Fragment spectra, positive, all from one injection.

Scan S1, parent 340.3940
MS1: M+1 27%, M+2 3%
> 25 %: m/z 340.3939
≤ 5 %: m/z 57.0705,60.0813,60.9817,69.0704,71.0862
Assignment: The ion is C23H50N+. Estimated probability 0.93. tR 399 s.
Peak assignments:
  340.3939 C23H50N+ precursor
  71.0862 C5H11+
  69.0704 C5H9+
  60.0813 C3H10N+
  57.0705 C4H9+

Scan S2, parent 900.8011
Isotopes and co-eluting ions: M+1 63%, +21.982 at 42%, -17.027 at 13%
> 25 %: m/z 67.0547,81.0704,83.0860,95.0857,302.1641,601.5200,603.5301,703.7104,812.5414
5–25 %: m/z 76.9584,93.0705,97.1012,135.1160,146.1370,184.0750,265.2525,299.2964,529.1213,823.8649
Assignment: Tentative composition C57H106NO6+. tR 402 s.
Peak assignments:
  601.5200 C39H69O4+
  299.2964 C19H39O2+
  265.2525 C18H33O+
  97.1012 C7H13+
  95.0857 C7H11+
  93.0705 C7H9+
  83.0860 C6H11+
  81.0704 C6H9+
  67.0547 C5H7+

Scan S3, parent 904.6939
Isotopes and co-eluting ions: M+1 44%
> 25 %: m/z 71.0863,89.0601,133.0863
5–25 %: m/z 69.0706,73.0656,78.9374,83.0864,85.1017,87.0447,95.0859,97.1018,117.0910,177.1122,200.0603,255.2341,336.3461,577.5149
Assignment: C46H98NO15+; most likely C46H94O15 as [M+NH4]+. No structure assigned. Class: Organooxygen compounds. Estimated probability 0.93. tR 405 s.
Peak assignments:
  177.1122 C8H17O4+
  133.0863 C6H13O3+
  117.0910 C6H13O2+
  97.1018 C7H13+
  95.0859 C7H11+
  89.0601 C4H9O2+
  87.0447 C4H7O2+
  85.1017 C6H13+
  83.0864 C6H11+
  73.0656 C4H9O+
  71.0863 C5H11+
  69.0706 C5H9+
Structure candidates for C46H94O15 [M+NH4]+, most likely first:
  49% CCCCCCCCCCCCCCCCCCOCCOCCOCCOCCOCCOCCOCCOCCOCCOCCOCCOCCOCCOCCO
  51% something else

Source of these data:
Source: Mus musculus
Instrument: Thermo Q Exactive HF-X Orbitrap
Study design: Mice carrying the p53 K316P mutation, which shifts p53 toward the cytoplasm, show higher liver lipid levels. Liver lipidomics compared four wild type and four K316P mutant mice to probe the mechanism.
Preparation in this study: Flash-frozen liver crushed, extracted with water/methanol/MTBE with EquiSplash internal standard, reconstituted in IPA; RP C18 BEH LC, positive/negative switching, top 5 DDA on Q Exactive.
Method: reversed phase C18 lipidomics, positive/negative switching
Strain: C57BL/6J
Extract: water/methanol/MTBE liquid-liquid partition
Material: liver
Genotype: p53 K316P mutant
Project: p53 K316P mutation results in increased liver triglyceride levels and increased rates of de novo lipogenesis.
